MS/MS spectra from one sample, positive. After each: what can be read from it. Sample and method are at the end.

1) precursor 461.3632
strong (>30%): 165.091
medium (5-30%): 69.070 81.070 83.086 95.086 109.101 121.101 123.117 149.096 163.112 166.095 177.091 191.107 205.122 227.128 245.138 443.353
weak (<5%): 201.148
Assigned ions: 165.091 C10H13O2+, 81.070 C6H9+. Ion formula C29H49O4+; adduct and structure open. Class: Prenol lipids. RT = 3.8 min

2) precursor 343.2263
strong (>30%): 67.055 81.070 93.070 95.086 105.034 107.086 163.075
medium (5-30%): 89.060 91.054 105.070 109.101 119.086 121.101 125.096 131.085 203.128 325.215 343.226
Main product ions: 163.075 C10H11O2+, 107.086 C8H11+, 105.034 C7H5O+, 95.086 C7H11+, 93.070 C7H9+, 81.070 C6H9+. Ion formula C22H31O3+; adduct and structure open. RT = 4.1 min.
Chance of each structure: Iloprost, CC#CCC(C)C(O)C=CC1C(O)CC2CC(=CCCCC(=O)O)CC21 as [M+H-H2O]+: 0.17 | CC12CCCC3(CC(OC(=O)c4ccccc4)C(C)(C)C3C(O)C1)C2 as [M+H]+: 0.04 | other: 0.79

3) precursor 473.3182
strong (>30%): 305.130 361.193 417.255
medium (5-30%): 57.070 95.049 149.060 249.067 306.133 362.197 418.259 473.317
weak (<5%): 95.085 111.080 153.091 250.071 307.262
Fragment formulas: 417.255 C25H38O3P+, 361.193 C21H30O3P+, 305.130 C17H22O3P+. C29H46O3P+; most likely C29H45O3P as [M+H]+. No structure assigned. Class: Benzene and substituted derivatives. RT = 5.7 min.
Chance of each structure for C29H45O3P [M+H]+: CC(C)(C)c1ccc(OP(C)(=O)Oc2ccc(C(C)(C)C)cc2C(C)(C)C)c(C(C)(C)C)c1: 0.25 | bis(2,4-ditert-butylphenyl) methyl phosphite, COP(Oc1ccc(C(C)(C)C)cc1C(C)(C)C)Oc1ccc(C(C)(C)C)cc1C(C)(C)C: 0.14 | Cc1cc(C(C)(C)C)c(OP(O)Oc2ccc(C(C)(C)C)cc2C(C)(C)C)c(C(C)(C)C)c1: 0.11 | other: 0.50

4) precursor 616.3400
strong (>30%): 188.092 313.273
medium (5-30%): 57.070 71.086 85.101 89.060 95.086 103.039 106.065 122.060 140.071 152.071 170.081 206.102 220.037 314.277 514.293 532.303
Fragments: 532.303 C26H47NO8P+, 313.273 C19H37O3+, 188.092 C8H14NO4+, 152.071 C8H10NO2+, 140.071 C7H10NO2+, 122.060 C7H8NO+. C27H55NO12P+; most likely C27H54NO12P as [M+H]+. No structure assigned. Class: Glycerophospholipids. RT = 3.9 min.
Chance of each structure for C27H54NO12P [M+H]+: CCCCCCCCCCCCCCCC(=O)OCC(O)COP(=O)(O)OCCNCC1(O)OCC(O)C(O)C1O: 0.24 | CCCCCCCCCCCCCCCC(=O)OC(CO)COP(=O)(O)OCCNCC1(O)OCC(O)C(O)C1O: 0.09 | other: 0.67

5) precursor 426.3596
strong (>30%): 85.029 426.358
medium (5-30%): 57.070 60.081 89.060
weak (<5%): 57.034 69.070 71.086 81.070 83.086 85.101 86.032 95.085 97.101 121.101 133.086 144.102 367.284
Fragment formulas: 85.029 C4H5O2+, 60.081 C3H10N+, 57.070 C4H9+. Ion formula C25H48NO4+; adduct and structure open. Class: Fatty Acyls. RT = 4.4 min

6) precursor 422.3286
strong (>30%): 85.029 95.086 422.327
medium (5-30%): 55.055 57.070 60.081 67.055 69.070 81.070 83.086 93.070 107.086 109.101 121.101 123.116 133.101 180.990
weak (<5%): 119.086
Main product ions: 95.086 C7H11+, 85.029 C4H5O2+, 81.070 C6H9+, 60.081 C3H10N+. Ion formula C25H44NO4+; adduct and structure open. Class: Fatty Acyls. RT = 4.0 min

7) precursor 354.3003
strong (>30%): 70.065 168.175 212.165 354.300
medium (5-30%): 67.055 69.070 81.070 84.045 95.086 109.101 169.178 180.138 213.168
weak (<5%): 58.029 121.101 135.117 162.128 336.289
Main product ions: 212.165 C12H22NO2+, 168.175 C11H22N+. Ion formula C21H40NO3+; adduct and structure open. RT = 5.8 min

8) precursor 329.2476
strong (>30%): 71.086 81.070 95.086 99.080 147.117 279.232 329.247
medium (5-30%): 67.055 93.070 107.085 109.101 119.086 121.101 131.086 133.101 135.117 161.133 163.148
Assigned ions: 279.232 C18H31O2+, 147.117 C11H15+, 95.086 C7H11+. Ion formula C22H33O2+; adduct and structure open. RT = 5.0 min

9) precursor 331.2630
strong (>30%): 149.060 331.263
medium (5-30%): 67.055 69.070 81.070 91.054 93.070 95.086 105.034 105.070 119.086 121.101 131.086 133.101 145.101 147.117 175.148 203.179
Assigned ions: 149.060 C9H9O2+, 119.086 C9H11+, 105.070 C8H9+, 91.054 C7H7+. C22H35O2+; most likely C22H34O2 as [M+H]+. No structure assigned. RT = 4.6 min

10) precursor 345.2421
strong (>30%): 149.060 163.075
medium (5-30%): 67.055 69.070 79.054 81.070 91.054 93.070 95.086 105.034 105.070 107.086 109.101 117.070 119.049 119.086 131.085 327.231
Ion formula probably C22H33O3+. Another ion of the same compound would help confirm this. RT = 4.0 min

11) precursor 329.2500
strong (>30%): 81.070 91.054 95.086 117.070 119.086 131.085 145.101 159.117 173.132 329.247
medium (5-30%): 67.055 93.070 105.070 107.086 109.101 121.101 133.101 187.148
Fragments: 173.132 C13H17+, 131.085 C10H11+, 117.070 C9H9+, 81.070 C6H9+. Ion formula C22H33O2+; adduct and structure open. RT = 4.4 min

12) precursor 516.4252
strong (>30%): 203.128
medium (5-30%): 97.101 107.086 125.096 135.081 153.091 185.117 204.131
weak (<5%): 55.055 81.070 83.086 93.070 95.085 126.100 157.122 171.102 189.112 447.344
Peaks explained: 203.128 C10H19O4+, 185.117 C10H17O3+, 153.091 C9H13O2+, 135.081 C9H11O+, 125.096 C8H13O+, 97.101 C7H13+. C29H58NO6+; most likely C29H54O6 as [M+NH4]+. No structure assigned. Class: Fatty Acyls. RT = 5.8 min

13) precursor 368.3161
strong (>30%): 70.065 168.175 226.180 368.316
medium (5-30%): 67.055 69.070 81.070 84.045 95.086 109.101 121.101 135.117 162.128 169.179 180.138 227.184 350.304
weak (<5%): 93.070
Peaks explained: 226.180 C13H24NO2+, 168.175 C11H22N+. Ion formula probably C22H42NO3+. RT = 5.9 min

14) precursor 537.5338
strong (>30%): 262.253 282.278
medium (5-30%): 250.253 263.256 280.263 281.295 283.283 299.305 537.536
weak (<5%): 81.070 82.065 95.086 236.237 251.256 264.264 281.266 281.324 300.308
Assigned ions: 299.305 C18H39N2O+, 282.278 C18H36NO+, 281.295 C18H37N2+, 262.253 C18H32N+. C34H69N2O2+; most likely C34H68N2O2 as [M+H]+. No structure assigned. RT = 6.5 min.
Chance of each structure for C34H68N2O2 [M+H]+: N-[2-(hexadecanoylamino)ethyl]hexadecanamide, CCCCCCCCCCCCCCCC(=O)NCCNC(=O)CCCCCCCCCCCCCCC: 0.45 | 2-hexyl-N-[2-(2-hexyldecanoylamino)ethyl]decanamide, CCCCCCCCC(CCCCCC)C(=O)NCCNC(=O)C(CCCCCC)CCCCCCCC: 0.04 | other: 0.51

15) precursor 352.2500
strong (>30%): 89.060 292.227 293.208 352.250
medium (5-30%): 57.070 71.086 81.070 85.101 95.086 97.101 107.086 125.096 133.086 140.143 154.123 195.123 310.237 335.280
Fragment formulas: 310.237 C18H32NO3+, 292.227 C18H30NO2+, 154.123 C9H16NO+, 71.086 C5H11+. Ion formula C20H34NO4+; adduct and structure open. RT = 4.0 min

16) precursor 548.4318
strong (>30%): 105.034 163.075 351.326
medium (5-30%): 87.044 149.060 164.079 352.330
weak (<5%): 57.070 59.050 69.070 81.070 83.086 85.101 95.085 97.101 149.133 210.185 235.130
Assigned ions: 351.326 C23H43O2+, 163.075 C10H11O2+, 149.060 C9H9O2+, 105.034 C7H5O+. Ion formula C33H58NO5+; adduct and structure open. RT = 6.5 min

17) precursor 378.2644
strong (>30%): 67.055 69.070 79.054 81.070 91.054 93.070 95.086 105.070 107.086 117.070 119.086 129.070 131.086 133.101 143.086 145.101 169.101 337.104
Main product ions: 93.070 C7H9+, 91.054 C7H7+. Ion formula C22H36NO4+; adduct and structure open. RT = 3.9 min

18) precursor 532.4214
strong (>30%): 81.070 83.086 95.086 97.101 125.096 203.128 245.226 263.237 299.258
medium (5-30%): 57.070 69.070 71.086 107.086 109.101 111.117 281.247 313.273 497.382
Fragment formulas: 263.237 C18H31O+, 203.128 C10H19O4+, 97.101 C7H13+. C29H58NO7+; most likely C29H54O7 as [M+NH4]+. No structure assigned. Class: Fatty Acyls. RT = 5.3 min

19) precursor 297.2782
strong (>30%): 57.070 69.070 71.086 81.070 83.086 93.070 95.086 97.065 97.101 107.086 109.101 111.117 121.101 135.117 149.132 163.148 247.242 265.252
Ion formula C19H37O2+; adduct and structure open. Class: Fatty Acyls. RT = 5.1 min

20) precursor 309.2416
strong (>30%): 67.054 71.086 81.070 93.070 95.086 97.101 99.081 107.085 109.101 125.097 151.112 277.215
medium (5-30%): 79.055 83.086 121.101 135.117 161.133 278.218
Main product ions: 277.215 C18H29O2+, 99.081 C6H11O+, 71.086 C5H11+. Ion formula C19H33O3+; adduct and structure open. RT = 5.8 min

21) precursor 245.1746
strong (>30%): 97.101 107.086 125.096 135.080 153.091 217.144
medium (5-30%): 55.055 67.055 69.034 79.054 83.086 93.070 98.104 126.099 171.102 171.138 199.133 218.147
Fragments: 217.144 C11H21O4+, 171.138 C10H19O2+, 125.096 C8H13O+, 107.086 C8H11+, 97.101 C7H13+, 83.086 C6H11+. [M+H]+ of Diethyl azelate (C13H24O4); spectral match. CCOC(=O)CCCCCCCC(=O)OCC. Class: Fatty Acyls. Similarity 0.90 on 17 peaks. RT = 4.0 min

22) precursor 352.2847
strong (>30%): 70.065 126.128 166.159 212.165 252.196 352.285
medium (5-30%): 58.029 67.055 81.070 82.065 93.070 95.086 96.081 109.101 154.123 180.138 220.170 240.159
Fragments: 252.196 C15H26NO2+, 212.165 C12H22NO2+, 166.159 C11H20N+, 126.128 C8H16N+, 70.065 C4H8N+, 67.055 C5H7+. Ion formula C21H38NO3+; adduct and structure open. RT = 5.6 min

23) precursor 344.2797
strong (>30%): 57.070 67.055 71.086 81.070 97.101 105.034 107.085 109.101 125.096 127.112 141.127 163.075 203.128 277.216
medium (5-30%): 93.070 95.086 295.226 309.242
Assigned ions: 277.216 C18H29O2+, 163.075 C10H11O2+, 141.127 C9H17O+, 125.096 C8H13O+, 105.034 C7H5O+, 57.070 C4H9+. C19H38NO4+; most likely C19H34O4 as [M+NH4]+. No structure assigned. RT = 4.8 min

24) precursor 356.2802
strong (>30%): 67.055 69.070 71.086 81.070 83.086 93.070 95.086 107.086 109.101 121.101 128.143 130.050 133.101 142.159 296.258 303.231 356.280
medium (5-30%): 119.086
Peaks explained: 95.086 C7H11+, 81.070 C6H9+. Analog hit: FA 20:3;O2 | [M+H]+ | delta +17.0265 | +H3N. Ion formula C20H38NO4+. Treat the relationship as a lead only. RT = 3.9 min

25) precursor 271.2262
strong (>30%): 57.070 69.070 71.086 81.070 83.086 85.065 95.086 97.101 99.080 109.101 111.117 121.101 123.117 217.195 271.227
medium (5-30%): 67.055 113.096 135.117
Peaks explained: 99.080 C6H11O+, 95.086 C7H11+, 71.086 C5H11+, 69.070 C5H9+. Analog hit: FA 14:1 | [M+H]+ | delta +44.0262 | +C2H4O. Ion C16H31O3+, neutral C16H30O3. Treat the relationship as a lead only. RT = 4.2 min

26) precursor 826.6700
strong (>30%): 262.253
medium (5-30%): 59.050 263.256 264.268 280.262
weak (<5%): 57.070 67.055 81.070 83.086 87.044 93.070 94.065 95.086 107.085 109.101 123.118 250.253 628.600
No confident match or formula. RT = 6.2 min

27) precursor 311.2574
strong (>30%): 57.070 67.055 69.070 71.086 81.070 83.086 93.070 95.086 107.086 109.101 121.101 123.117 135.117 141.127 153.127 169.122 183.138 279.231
Fragment formulas: 279.231 C18H31O2+, 183.138 C11H19O2+, 95.086 C7H11+, 81.070 C6H9+. Ion formula C19H35O3+; adduct and structure open. RT = 5.0 min

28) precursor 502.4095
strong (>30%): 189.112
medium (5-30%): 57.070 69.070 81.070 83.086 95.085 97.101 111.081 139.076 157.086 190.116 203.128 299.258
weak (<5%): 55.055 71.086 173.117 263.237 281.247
Fragments: 189.112 C9H17O4+, 95.085 C7H11+, 83.086 C6H11+. C28H56NO6+; most likely C28H52O6 as [M+NH4]+. No structure assigned. Class: Fatty Acyls. RT = 5.8 min

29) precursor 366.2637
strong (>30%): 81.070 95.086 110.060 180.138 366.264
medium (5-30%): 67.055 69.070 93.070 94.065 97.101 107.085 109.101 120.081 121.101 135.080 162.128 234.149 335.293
Assigned ions: 180.138 C11H18NO+, 81.070 C6H9+. Ion formula C21H36NO4+; adduct and structure open. RT = 5.6 min

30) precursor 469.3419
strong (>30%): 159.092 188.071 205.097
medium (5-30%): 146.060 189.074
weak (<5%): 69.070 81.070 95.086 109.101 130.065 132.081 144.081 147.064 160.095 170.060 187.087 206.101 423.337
Fragment formulas: 423.337 C28H43N2O+, 205.097 C11H13N2O2+, 188.071 C11H10NO2+, 159.092 C10H11N2+, 146.060 C9H8NO+, 130.065 C9H8N+. C29H45N2O3+; most likely C29H44N2O3 as [M+H]+. No structure assigned. Class: Carboxylic acids and derivatives. RT = 5.1 min

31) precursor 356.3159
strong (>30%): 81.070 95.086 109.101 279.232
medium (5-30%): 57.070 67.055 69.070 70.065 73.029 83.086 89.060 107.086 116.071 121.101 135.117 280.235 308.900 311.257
Peaks explained: 279.232 C18H31O2+, 116.071 C5H10NO2+, 109.101 C8H13+, 95.086 C7H11+, 81.070 C6H9+, 69.070 C5H9+. Ion formula C21H42NO3+; adduct and structure open. RT = 5.1 min

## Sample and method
Organism or sample type: Homo sapiens
MS platform: Q Exactive
Extract: ethanol-water (9:1)
Material: feces
Time: day 9
Method: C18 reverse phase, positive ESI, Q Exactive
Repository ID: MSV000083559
